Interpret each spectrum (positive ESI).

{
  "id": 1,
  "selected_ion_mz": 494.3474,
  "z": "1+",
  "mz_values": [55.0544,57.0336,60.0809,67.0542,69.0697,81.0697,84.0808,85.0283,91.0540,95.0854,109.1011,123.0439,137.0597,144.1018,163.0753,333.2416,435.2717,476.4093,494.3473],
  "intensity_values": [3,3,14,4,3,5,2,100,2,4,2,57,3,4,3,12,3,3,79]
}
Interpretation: [M+H]+ of CAR 21:4;O2, C28H47NO6 (rule-based lipid annotation). Elutes at 5.8 min.
Fragment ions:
m/z 494.3473 precursor
m/z 333.2416 C21H33O3+
m/z 144.1018 C7H14NO2+
m/z 123.0439 C7H7O2+
m/z 95.0854 C7H11+
m/z 85.0283 C4H5O2+
m/z 81.0697 C6H9+
m/z 60.0809 C3H10N+

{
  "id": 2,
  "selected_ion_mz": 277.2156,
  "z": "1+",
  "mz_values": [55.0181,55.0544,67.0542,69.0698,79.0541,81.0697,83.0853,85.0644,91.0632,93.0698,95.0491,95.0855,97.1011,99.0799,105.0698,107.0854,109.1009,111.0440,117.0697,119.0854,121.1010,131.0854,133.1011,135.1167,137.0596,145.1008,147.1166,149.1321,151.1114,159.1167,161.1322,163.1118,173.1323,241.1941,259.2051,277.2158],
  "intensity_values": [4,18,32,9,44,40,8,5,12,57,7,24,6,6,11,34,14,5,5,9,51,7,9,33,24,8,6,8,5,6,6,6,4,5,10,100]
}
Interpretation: Composition C18H29O2+; not identified further. Likely class: Fatty Acyls. (p = 1.00). Elutes at 5.8 min.
Fragment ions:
m/z 277.2158 precursor
m/z 259.2051 C18H27O+ (H2O lost)
m/z 241.1941 C18H25+ (2 H2O lost)
m/z 173.1323 C13H17+
m/z 163.1118 C11H15O+
m/z 161.1322 C12H17+
m/z 159.1167 C12H15+
m/z 151.1114 C10H15O+
m/z 149.1321 C11H17+
m/z 147.1166 C11H15+
m/z 145.1008 C11H13+
m/z 137.0596 C8H9O2+
m/z 135.1167 C10H15+
m/z 133.1011 C10H13+
m/z 131.0854 C10H11+
m/z 121.1010 C9H13+
m/z 119.0854 C9H11+
m/z 117.0697 C9H9+
m/z 111.0440 C6H7O2+
m/z 109.1009 C8H13+
m/z 107.0854 C8H11+
m/z 105.0698 C8H9+
m/z 99.0799 C6H11O+
m/z 97.1011 C7H13+
m/z 95.0855 C7H11+
m/z 95.0491 C6H7O+
m/z 93.0698 C7H9+
m/z 85.0644 C5H9O+
m/z 83.0853 C6H11+
m/z 81.0697 C6H9+
m/z 79.0541 C6H7+
m/z 69.0698 C5H9+
m/z 67.0542 C5H7+
m/z 55.0544 C4H7+
m/z 55.0181 C3H3O+

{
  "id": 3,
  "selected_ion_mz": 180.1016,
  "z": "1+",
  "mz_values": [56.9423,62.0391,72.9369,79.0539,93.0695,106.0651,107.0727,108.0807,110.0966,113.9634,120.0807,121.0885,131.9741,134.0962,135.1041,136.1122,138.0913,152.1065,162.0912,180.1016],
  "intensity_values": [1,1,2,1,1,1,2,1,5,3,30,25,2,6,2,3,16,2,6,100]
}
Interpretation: Composition C10H14NO2+; not identified further. Likely class: Pyridines and derivatives. (p = 0.99). Elutes at 5.7 min.
Fragment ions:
m/z 180.1016 precursor
m/z 162.0912 C10H12NO+ (H2O lost)
m/z 152.1065 C9H14NO+ (CO lost)
m/z 138.0913 C8H12NO+ (C2H2O lost)
m/z 136.1122 C9H14N+ (CO2 lost)
m/z 134.0962 C9H12N+ (CH2O2 lost)
m/z 121.0885 C8H11N+•
m/z 120.0807 C8H10N+ (C2H4O2 lost)
m/z 110.0966 C7H12N+ (C3H2O2 lost)

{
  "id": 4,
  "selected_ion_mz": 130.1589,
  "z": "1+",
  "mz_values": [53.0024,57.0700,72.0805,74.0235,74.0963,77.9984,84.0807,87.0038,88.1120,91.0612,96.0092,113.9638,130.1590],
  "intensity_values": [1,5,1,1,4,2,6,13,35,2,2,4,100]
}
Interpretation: Composition C8H20N+; not identified further. Likely class: Organonitrogen compounds. (p = 1.00). Elutes at 5.7 min.
Fragment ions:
m/z 130.1590 precursor
m/z 88.1120 C5H14N+ (C3H6 lost)
m/z 74.0963 C4H12N+ (C4H8 lost)
m/z 57.0700 C4H9+ (C4H11N lost)

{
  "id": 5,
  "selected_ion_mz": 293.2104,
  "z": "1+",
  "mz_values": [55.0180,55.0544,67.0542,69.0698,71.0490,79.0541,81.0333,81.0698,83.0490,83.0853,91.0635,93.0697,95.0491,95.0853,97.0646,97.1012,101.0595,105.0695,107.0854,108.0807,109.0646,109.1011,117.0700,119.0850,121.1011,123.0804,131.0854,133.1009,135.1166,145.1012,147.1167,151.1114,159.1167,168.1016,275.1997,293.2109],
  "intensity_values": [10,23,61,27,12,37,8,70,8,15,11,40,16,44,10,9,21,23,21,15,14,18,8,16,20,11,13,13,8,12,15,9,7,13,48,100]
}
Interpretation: Composition C18H29O3+; not identified further. Likely class: Fatty Acyls. (p = 1.00). Elutes at 5.8 min.
Fragment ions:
m/z 293.2109 precursor
m/z 275.1997 C18H27O2+ (H2O lost)
m/z 159.1167 C12H15+
m/z 151.1114 C10H15O+
m/z 147.1167 C11H15+
m/z 145.1012 C11H13+
m/z 135.1166 C10H15+
m/z 133.1009 C10H13+
m/z 131.0854 C10H11+
m/z 123.0804 C8H11O+
m/z 121.1011 C9H13+
m/z 119.0850 C9H11+
m/z 117.0700 C9H9+
m/z 109.1011 C8H13+
m/z 109.0646 C7H9O+
m/z 107.0854 C8H11+
m/z 105.0695 C8H9+
m/z 101.0595 C5H9O2+
m/z 97.1012 C7H13+
m/z 97.0646 C6H9O+
m/z 95.0853 C7H11+
m/z 95.0491 C6H7O+
m/z 93.0697 C7H9+
m/z 83.0853 C6H11+
m/z 83.0490 C5H7O+
m/z 81.0698 C6H9+
m/z 81.0333 C5H5O+
m/z 79.0541 C6H7+
m/z 71.0490 C4H7O+
m/z 69.0698 C5H9+
m/z 67.0542 C5H7+
m/z 55.0544 C4H7+
m/z 55.0180 C3H3O+

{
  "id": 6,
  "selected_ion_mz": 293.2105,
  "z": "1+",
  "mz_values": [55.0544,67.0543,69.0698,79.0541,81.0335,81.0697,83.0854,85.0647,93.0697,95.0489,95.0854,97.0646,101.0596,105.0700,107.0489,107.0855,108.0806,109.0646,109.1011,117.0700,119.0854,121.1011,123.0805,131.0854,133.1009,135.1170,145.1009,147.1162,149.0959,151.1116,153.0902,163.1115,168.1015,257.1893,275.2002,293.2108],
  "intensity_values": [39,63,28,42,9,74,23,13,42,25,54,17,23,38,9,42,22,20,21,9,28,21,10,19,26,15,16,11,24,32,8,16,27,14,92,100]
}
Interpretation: Composition C18H29O3+; not identified further. Likely class: Fatty Acyls. (p = 1.00). Elutes at 5.7 min.
Fragment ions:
m/z 293.2108 precursor
m/z 275.2002 C18H27O2+ (H2O lost)
m/z 257.1893 C18H25O+ (2 H2O lost)
m/z 163.1115 C11H15O+
m/z 153.0902 C9H13O2+
m/z 151.1116 C10H15O+
m/z 149.0959 C10H13O+
m/z 147.1162 C11H15+
m/z 145.1009 C11H13+
m/z 135.1170 C10H15+
m/z 133.1009 C10H13+
m/z 131.0854 C10H11+
m/z 123.0805 C8H11O+
m/z 121.1011 C9H13+
m/z 119.0854 C9H11+
m/z 117.0700 C9H9+
m/z 109.1011 C8H13+
m/z 109.0646 C7H9O+
m/z 107.0855 C8H11+
m/z 107.0489 C7H7O+
m/z 105.0700 C8H9+
m/z 101.0596 C5H9O2+
m/z 97.0646 C6H9O+
m/z 95.0854 C7H11+
m/z 95.0489 C6H7O+
m/z 93.0697 C7H9+
m/z 85.0647 C5H9O+
m/z 83.0854 C6H11+
m/z 81.0697 C6H9+
m/z 81.0335 C5H5O+
m/z 79.0541 C6H7+
m/z 69.0698 C5H9+
m/z 67.0543 C5H7+
m/z 55.0544 C4H7+

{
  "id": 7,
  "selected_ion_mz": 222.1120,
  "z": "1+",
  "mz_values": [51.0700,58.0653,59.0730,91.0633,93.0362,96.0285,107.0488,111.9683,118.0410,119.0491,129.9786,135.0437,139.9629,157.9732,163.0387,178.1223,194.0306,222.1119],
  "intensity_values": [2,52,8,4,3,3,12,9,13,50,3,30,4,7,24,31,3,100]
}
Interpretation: Composition C12H16NO3+; not identified further. (p = 1.00). Elutes at 5.8 min.
Fragment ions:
m/z 222.1119 precursor
m/z 178.1223 C11H16NO+ (CO2 lost)
m/z 163.0387 C9H7O3+ (C3H9N lost)
m/z 135.0437 C8H7O2+ (C4H9NO lost)
m/z 119.0491 C8H7O+
m/z 118.0410 C8H6O+•
m/z 107.0488 C7H7O+
m/z 58.0653 C3H8N+

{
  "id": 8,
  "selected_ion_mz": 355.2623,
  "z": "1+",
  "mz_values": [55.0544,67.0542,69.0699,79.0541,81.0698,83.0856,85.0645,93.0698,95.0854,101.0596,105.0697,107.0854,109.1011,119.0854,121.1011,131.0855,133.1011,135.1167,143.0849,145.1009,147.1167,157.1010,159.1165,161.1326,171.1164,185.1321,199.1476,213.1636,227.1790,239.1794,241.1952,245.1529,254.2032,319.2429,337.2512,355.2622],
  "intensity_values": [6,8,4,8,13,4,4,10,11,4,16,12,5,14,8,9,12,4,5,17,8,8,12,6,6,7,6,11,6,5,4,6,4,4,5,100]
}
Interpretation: Composition C24H35O2+; not identified further. Likely class: Steroids and steroid derivatives. May be an in-source fragment. (p = 1.00). Elutes at 5.8 min.
Fragment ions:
m/z 355.2622 precursor
m/z 337.2512 C24H33O+ (H2O lost)
m/z 319.2429 C24H31+ (2 H2O lost)
m/z 254.2032 C19H26+•
m/z 245.1529 C16H21O2+
m/z 241.1952 C18H25+
m/z 239.1794 C18H23+
m/z 227.1790 C17H23+
m/z 213.1636 C16H21+
m/z 199.1476 C15H19+
m/z 185.1321 C14H17+
m/z 171.1164 C13H15+
m/z 161.1326 C12H17+
m/z 159.1165 C12H15+
m/z 157.1010 C12H13+
m/z 147.1167 C11H15+
m/z 145.1009 C11H13+
m/z 143.0849 C11H11+
m/z 135.1167 C10H15+
m/z 133.1011 C10H13+
m/z 131.0855 C10H11+
m/z 121.1011 C9H13+
m/z 119.0854 C9H11+
m/z 109.1011 C8H13+
m/z 107.0854 C8H11+
m/z 105.0697 C8H9+
m/z 101.0596 C5H9O2+
m/z 95.0854 C7H11+
m/z 93.0698 C7H9+
m/z 85.0645 C5H9O+
m/z 83.0856 C6H11+
m/z 81.0698 C6H9+
m/z 79.0541 C6H7+
m/z 69.0699 C5H9+
m/z 67.0542 C5H7+
m/z 55.0544 C4H7+

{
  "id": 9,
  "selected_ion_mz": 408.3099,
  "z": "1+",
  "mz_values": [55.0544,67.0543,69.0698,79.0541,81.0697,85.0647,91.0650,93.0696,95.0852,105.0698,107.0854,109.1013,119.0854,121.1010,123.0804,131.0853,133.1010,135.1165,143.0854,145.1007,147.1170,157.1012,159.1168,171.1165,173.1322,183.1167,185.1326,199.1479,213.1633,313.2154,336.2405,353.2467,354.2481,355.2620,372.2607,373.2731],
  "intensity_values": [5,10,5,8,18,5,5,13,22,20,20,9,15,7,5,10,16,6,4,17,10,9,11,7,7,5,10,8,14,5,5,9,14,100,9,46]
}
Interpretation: Composition C24H42NO4+; not identified further. Likely class: Steroids and steroid derivatives. (p = 1.00). Elutes at 5.7 min.
Fragment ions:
m/z 373.2731 C24H37O3+ (H2O + NH3 lost)
m/z 355.2620 C24H35O2+ (2 H2O + NH3 lost)
m/z 313.2154 C21H29O2+ (C3H13NO2 lost)
m/z 213.1633 C16H21+
m/z 199.1479 C15H19+
m/z 185.1326 C14H17+
m/z 183.1167 C14H15+
m/z 173.1322 C13H17+
m/z 171.1165 C13H15+
m/z 159.1168 C12H15+
m/z 157.1012 C12H13+
m/z 147.1170 C11H15+
m/z 145.1007 C11H13+
m/z 143.0854 C11H11+
m/z 135.1165 C10H15+
m/z 133.1010 C10H13+
m/z 131.0853 C10H11+
m/z 123.0804 C8H11O+
m/z 121.1010 C9H13+
m/z 119.0854 C9H11+
m/z 109.1013 C8H13+
m/z 107.0854 C8H11+
m/z 105.0698 C8H9+
m/z 95.0852 C7H11+
m/z 93.0696 C7H9+
m/z 85.0647 C5H9O+
m/z 81.0697 C6H9+
m/z 79.0541 C6H7+
m/z 69.0698 C5H9+
m/z 67.0543 C5H7+
m/z 55.0544 C4H7+
Structure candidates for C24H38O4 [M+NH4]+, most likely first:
Apocholic acid, CC(CCC(=O)O)C1CCC2=C3CCC4CC(O)CCC4(C)C3CC(O)C21C: 37%
7alpha-hydroxy-3-oxo-5beta-cholan-24-oate, CC(CCC(=O)O)C1CCC2C3C(O)CC4CC(=O)CCC4(C)C3CCC12C: 7%
none of these: 56%

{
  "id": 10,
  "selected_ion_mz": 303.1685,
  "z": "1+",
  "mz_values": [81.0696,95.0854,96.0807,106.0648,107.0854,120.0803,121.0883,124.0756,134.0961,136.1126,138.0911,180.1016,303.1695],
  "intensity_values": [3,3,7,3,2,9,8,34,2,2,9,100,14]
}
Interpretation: Composition C17H23N2O3+; not identified further. (p = 0.99). Elutes at 5.8 min.
Fragment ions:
m/z 303.1695 precursor
m/z 180.1016 C10H14NO2+
m/z 138.0911 C8H12NO+
m/z 124.0756 C7H10NO+
m/z 120.0803 C8H10N+
m/z 96.0807 C6H10N+

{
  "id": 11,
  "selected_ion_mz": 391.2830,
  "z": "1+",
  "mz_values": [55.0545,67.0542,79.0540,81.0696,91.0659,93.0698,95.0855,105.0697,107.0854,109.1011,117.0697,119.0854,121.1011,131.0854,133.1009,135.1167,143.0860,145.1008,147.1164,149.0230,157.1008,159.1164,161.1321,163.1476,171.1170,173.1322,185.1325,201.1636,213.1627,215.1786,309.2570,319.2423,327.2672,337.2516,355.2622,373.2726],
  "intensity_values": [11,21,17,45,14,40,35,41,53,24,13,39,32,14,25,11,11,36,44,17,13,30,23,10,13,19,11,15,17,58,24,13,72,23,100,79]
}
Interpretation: Composition C24H39O4+; not identified further. Likely class: Steroids and steroid derivatives. (p = 1.00). Elutes at 5.8 min.
Fragment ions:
m/z 373.2726 C24H37O3+ (H2O lost)
m/z 355.2622 C24H35O2+ (2 H2O lost)
m/z 337.2516 C24H33O+ (3 H2O lost)
m/z 327.2672 C23H35O+ (CH2O2 + H2O lost)
m/z 319.2423 C24H31+ (H8O4 lost)
m/z 309.2570 C23H33+ (CH6O4 lost)
m/z 215.1786 C16H23+
m/z 213.1627 C16H21+
m/z 201.1636 C15H21+
m/z 185.1325 C14H17+
m/z 173.1322 C13H17+
m/z 171.1170 C13H15+
m/z 163.1476 C12H19+
m/z 161.1321 C12H17+
m/z 159.1164 C12H15+
m/z 157.1008 C12H13+
m/z 149.0230 C8H5O3+
m/z 147.1164 C11H15+
m/z 145.1008 C11H13+
m/z 143.0860 C11H11+
m/z 135.1167 C10H15+
m/z 133.1009 C10H13+
m/z 131.0854 C10H11+
m/z 121.1011 C9H13+
m/z 119.0854 C9H11+
m/z 117.0697 C9H9+
m/z 109.1011 C8H13+
m/z 107.0854 C8H11+
m/z 105.0697 C8H9+
m/z 95.0855 C7H11+
m/z 93.0698 C7H9+
m/z 81.0696 C6H9+
m/z 79.0540 C6H7+
m/z 67.0542 C5H7+
m/z 55.0545 C4H7+

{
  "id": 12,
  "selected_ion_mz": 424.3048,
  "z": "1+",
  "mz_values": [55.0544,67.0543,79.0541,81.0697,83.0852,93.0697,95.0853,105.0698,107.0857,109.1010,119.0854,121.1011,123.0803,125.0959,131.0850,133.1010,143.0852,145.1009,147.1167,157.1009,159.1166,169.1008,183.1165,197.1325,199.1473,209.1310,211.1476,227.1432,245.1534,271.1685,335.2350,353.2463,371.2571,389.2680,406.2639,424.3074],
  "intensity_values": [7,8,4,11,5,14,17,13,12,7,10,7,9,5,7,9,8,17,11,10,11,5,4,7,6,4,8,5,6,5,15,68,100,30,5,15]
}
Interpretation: C24H38O5, [M+NH4]+: 3-Dehydrocholic acid or an isomer (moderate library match). C12C(O)CC3CC(=O)CCC3(C)C1CC(O)C1(C)C(C(C)CCC(=O)O)CCC21. Elutes at 5.7 min.
Fragment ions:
m/z 424.3074 precursor
m/z 371.2571 C24H35O3+ (2 H2O + NH3 lost)
m/z 353.2463 C24H33O2+ (H9NO3 lost)
m/z 335.2350 C24H31O+ (H11NO4 lost)
m/z 211.1476 C16H19+
m/z 199.1473 C15H19+
m/z 197.1325 C15H17+
m/z 183.1165 C14H15+
m/z 169.1008 C13H13+
m/z 159.1166 C12H15+
m/z 157.1009 C12H13+
m/z 147.1167 C11H15+
m/z 145.1009 C11H13+
m/z 143.0852 C11H11+
m/z 133.1010 C10H13+
m/z 131.0850 C10H11+
m/z 123.0803 C8H11O+
m/z 121.1011 C9H13+
m/z 119.0854 C9H11+
m/z 107.0857 C8H11+
m/z 105.0698 C8H9+
m/z 95.0853 C7H11+
m/z 93.0697 C7H9+
m/z 81.0697 C6H9+
m/z 79.0541 C6H7+
m/z 67.0543 C5H7+
m/z 55.0544 C4H7+

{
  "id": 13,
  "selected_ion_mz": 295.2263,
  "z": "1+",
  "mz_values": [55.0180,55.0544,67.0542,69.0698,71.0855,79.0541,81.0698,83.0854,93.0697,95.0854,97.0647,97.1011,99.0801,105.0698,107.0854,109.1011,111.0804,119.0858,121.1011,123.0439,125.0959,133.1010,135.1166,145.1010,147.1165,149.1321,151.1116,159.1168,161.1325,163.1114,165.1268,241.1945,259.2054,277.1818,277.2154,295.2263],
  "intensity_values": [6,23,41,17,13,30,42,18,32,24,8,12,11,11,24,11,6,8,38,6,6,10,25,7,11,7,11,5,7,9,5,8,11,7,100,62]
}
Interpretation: Composition C18H31O3+; not identified further. (p = 1.00). Elutes at 5.8 min.
Fragment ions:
m/z 295.2263 precursor
m/z 277.2154 C18H29O2+ (H2O lost)
m/z 259.2054 C18H27O+ (2 H2O lost)
m/z 241.1945 C18H25+ (3 H2O lost)
m/z 165.1268 C11H17O+
m/z 163.1114 C11H15O+
m/z 161.1325 C12H17+
m/z 159.1168 C12H15+
m/z 151.1116 C10H15O+
m/z 149.1321 C11H17+
m/z 147.1165 C11H15+
m/z 145.1010 C11H13+
m/z 135.1166 C10H15+
m/z 133.1010 C10H13+
m/z 125.0959 C8H13O+
m/z 123.0439 C7H7O2+
m/z 121.1011 C9H13+
m/z 119.0858 C9H11+
m/z 111.0804 C7H11O+
m/z 109.1011 C8H13+
m/z 107.0854 C8H11+
m/z 105.0698 C8H9+
m/z 99.0801 C6H11O+
m/z 97.1011 C7H13+
m/z 97.0647 C6H9O+
m/z 95.0854 C7H11+
m/z 93.0697 C7H9+
m/z 83.0854 C6H11+
m/z 81.0698 C6H9+
m/z 79.0541 C6H7+
m/z 71.0855 C5H11+
m/z 69.0698 C5H9+
m/z 67.0542 C5H7+
m/z 55.0544 C4H7+
m/z 55.0180 C3H3O+

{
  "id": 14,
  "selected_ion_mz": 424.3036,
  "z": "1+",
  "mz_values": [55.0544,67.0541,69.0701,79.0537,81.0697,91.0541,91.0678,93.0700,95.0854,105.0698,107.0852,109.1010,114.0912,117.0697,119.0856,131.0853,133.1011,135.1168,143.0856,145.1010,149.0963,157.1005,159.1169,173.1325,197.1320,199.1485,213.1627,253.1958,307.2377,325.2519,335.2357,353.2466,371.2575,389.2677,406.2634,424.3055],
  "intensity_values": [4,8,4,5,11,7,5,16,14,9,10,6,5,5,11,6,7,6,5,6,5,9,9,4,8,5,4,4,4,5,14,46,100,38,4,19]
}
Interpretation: Ion formula probably C24H42NO5+. Likely class: Steroids and steroid derivatives. (p = 0.89). Elutes at 5.8 min.
Fragment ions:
m/z 424.3055 precursor
m/z 389.2677 C24H37O4+ (H2O + NH3 lost)
m/z 371.2575 C24H35O3+ (2 H2O + NH3 lost)
m/z 353.2466 C24H33O2+ (H9NO3 lost)
m/z 335.2357 C24H31O+ (H11NO4 lost)
m/z 325.2519 C23H33O+ (CH9NO4 lost)
m/z 213.1627 C16H21+
m/z 199.1485 C15H19+
m/z 197.1320 C15H17+
m/z 159.1169 C12H15+
m/z 157.1005 C12H13+
m/z 149.0963 C10H13O+
m/z 145.1010 C11H13+
m/z 143.0856 C11H11+
m/z 135.1168 C10H15+
m/z 133.1011 C10H13+
m/z 131.0853 C10H11+
m/z 119.0856 C9H11+
m/z 117.0697 C9H9+
m/z 109.1010 C8H13+
m/z 107.0852 C8H11+
m/z 105.0698 C8H9+
m/z 95.0854 C7H11+
m/z 93.0700 C7H9+
m/z 91.0541 C7H7+
m/z 81.0697 C6H9+
m/z 79.0537 C6H7+
m/z 69.0701 C5H9+
m/z 67.0541 C5H7+
m/z 55.0544 C4H7+

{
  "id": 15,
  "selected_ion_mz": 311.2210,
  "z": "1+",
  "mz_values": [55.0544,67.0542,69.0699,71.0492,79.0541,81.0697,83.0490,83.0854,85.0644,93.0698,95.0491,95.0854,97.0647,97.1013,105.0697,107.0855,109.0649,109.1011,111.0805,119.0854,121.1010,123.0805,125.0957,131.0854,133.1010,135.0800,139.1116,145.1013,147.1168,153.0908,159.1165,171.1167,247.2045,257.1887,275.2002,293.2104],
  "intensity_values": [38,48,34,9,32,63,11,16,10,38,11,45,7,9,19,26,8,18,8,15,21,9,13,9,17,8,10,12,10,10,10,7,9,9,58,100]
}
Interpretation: Composition C18H31O4+; not identified further. (p = 1.00). Elutes at 5.7 min.
Fragment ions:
m/z 293.2104 C18H29O3+ (H2O lost)
m/z 275.2002 C18H27O2+ (2 H2O lost)
m/z 257.1887 C18H25O+ (3 H2O lost)
m/z 247.2045 C17H27O+ (CH2O2 + H2O lost)
m/z 171.1167 C13H15+
m/z 159.1165 C12H15+
m/z 153.0908 C9H13O2+
m/z 147.1168 C11H15+
m/z 145.1013 C11H13+
m/z 139.1116 C9H15O+
m/z 135.0800 C9H11O+
m/z 133.1010 C10H13+
m/z 131.0854 C10H11+
m/z 125.0957 C8H13O+
m/z 123.0805 C8H11O+
m/z 121.1010 C9H13+
m/z 119.0854 C9H11+
m/z 111.0805 C7H11O+
m/z 109.1011 C8H13+
m/z 109.0649 C7H9O+
m/z 107.0855 C8H11+
m/z 105.0697 C8H9+
m/z 97.1013 C7H13+
m/z 97.0647 C6H9O+
m/z 95.0854 C7H11+
m/z 95.0491 C6H7O+
m/z 93.0698 C7H9+
m/z 85.0644 C5H9O+
m/z 83.0854 C6H11+
m/z 83.0490 C5H7O+
m/z 81.0697 C6H9+
m/z 79.0541 C6H7+
m/z 71.0492 C4H7O+
m/z 69.0699 C5H9+
m/z 67.0542 C5H7+
m/z 55.0544 C4H7+

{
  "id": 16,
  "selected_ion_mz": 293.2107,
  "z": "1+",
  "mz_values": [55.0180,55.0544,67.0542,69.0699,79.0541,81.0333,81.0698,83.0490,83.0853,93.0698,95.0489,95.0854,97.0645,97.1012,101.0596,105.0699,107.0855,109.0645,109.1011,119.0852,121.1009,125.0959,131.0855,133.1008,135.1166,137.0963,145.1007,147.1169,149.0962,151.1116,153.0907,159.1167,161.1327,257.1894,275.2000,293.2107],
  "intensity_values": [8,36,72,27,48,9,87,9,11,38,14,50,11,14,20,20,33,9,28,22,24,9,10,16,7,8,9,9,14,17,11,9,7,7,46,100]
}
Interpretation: Composition C18H29O3+; not identified further. Likely class: Fatty Acyls. (p = 1.00). Elutes at 5.8 min.
Fragment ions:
m/z 293.2107 precursor
m/z 275.2000 C18H27O2+ (H2O lost)
m/z 257.1894 C18H25O+ (2 H2O lost)
m/z 161.1327 C12H17+
m/z 159.1167 C12H15+
m/z 153.0907 C9H13O2+
m/z 151.1116 C10H15O+
m/z 149.0962 C10H13O+
m/z 147.1169 C11H15+
m/z 145.1007 C11H13+
m/z 137.0963 C9H13O+
m/z 135.1166 C10H15+
m/z 133.1008 C10H13+
m/z 131.0855 C10H11+
m/z 125.0959 C8H13O+
m/z 121.1009 C9H13+
m/z 119.0852 C9H11+
m/z 109.1011 C8H13+
m/z 109.0645 C7H9O+
m/z 107.0855 C8H11+
m/z 105.0699 C8H9+
m/z 101.0596 C5H9O2+
m/z 97.1012 C7H13+
m/z 97.0645 C6H9O+
m/z 95.0854 C7H11+
m/z 95.0489 C6H7O+
m/z 93.0698 C7H9+
m/z 83.0853 C6H11+
m/z 83.0490 C5H7O+
m/z 81.0698 C6H9+
m/z 81.0333 C5H5O+
m/z 79.0541 C6H7+
m/z 69.0699 C5H9+
m/z 67.0542 C5H7+
m/z 55.0544 C4H7+
m/z 55.0180 C3H3O+

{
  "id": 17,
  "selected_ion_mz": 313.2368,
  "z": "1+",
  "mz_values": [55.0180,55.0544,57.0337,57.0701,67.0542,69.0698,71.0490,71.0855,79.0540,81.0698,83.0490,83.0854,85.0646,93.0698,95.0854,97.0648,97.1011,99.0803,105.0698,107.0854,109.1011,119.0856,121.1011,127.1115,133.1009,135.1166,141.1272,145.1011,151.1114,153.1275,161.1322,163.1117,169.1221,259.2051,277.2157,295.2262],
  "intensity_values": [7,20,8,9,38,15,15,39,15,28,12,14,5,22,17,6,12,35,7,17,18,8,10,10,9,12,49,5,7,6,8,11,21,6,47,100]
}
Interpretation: Level 3: related to FA 18:2;O, with +O (+15.9949 Da). Formula C18H32O4, [M+H]+. The link is tentative. Elutes at 5.7 min.
Fragment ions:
m/z 295.2262 C18H31O3+ (H2O lost)
m/z 277.2157 C18H29O2+ (2 H2O lost)
m/z 259.2051 C18H27O+ (3 H2O lost)
m/z 169.1221 C10H17O2+
m/z 163.1117 C11H15O+
m/z 161.1322 C12H17+
m/z 153.1275 C10H17O+
m/z 151.1114 C10H15O+
m/z 145.1011 C11H13+
m/z 135.1166 C10H15+
m/z 133.1009 C10H13+
m/z 127.1115 C8H15O+
m/z 121.1011 C9H13+
m/z 119.0856 C9H11+
m/z 109.1011 C8H13+
m/z 107.0854 C8H11+
m/z 105.0698 C8H9+
m/z 99.0803 C6H11O+
m/z 97.1011 C7H13+
m/z 97.0648 C6H9O+
m/z 95.0854 C7H11+
m/z 93.0698 C7H9+
m/z 85.0646 C5H9O+
m/z 83.0854 C6H11+
m/z 83.0490 C5H7O+
m/z 81.0698 C6H9+
m/z 79.0540 C6H7+
m/z 71.0855 C5H11+
m/z 71.0490 C4H7O+
m/z 69.0698 C5H9+
m/z 67.0542 C5H7+
m/z 57.0701 C4H9+
m/z 55.0544 C4H7+

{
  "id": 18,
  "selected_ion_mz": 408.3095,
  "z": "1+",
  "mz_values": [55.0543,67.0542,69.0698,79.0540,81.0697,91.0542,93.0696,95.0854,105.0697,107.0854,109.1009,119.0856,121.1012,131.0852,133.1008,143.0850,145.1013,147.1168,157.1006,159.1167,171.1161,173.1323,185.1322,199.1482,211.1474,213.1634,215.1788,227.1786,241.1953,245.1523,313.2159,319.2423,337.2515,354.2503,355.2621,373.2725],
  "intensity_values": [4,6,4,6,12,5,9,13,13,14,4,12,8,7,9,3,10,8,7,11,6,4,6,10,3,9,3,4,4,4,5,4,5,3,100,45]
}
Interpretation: Composition C24H42NO4+; not identified further. Likely class: Steroids and steroid derivatives. (p = 1.00). Elutes at 5.8 min.
Fragment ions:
m/z 373.2725 C24H37O3+ (H2O + NH3 lost)
m/z 355.2621 C24H35O2+ (2 H2O + NH3 lost)
m/z 337.2515 C24H33O+ (H9NO3 lost)
m/z 313.2159 C21H29O2+ (C3H13NO2 lost)
m/z 213.1634 C16H21+
m/z 199.1482 C15H19+
m/z 185.1322 C14H17+
m/z 171.1161 C13H15+
m/z 159.1167 C12H15+
m/z 157.1006 C12H13+
m/z 147.1168 C11H15+
m/z 145.1013 C11H13+
m/z 133.1008 C10H13+
m/z 131.0852 C10H11+
m/z 121.1012 C9H13+
m/z 119.0856 C9H11+
m/z 109.1009 C8H13+
m/z 107.0854 C8H11+
m/z 105.0697 C8H9+
m/z 95.0854 C7H11+
m/z 93.0696 C7H9+
m/z 91.0542 C7H7+
m/z 81.0697 C6H9+
m/z 79.0540 C6H7+
m/z 67.0542 C5H7+
Structure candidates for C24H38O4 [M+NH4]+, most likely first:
Apocholic acid, CC(CCC(=O)O)C1CCC2=C3CCC4CC(O)CCC4(C)C3CC(O)C21C: 37%
7alpha-hydroxy-3-oxo-5beta-cholan-24-oate, CC(CCC(=O)O)C1CCC2C3C(O)CC4CC(=O)CCC4(C)C3CCC12C: 7%
none of these: 56%

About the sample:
Source: Mus musculus
MS platform: Q Exactive
Run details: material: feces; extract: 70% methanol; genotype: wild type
Data set: BAAT knockout mouse metabolome
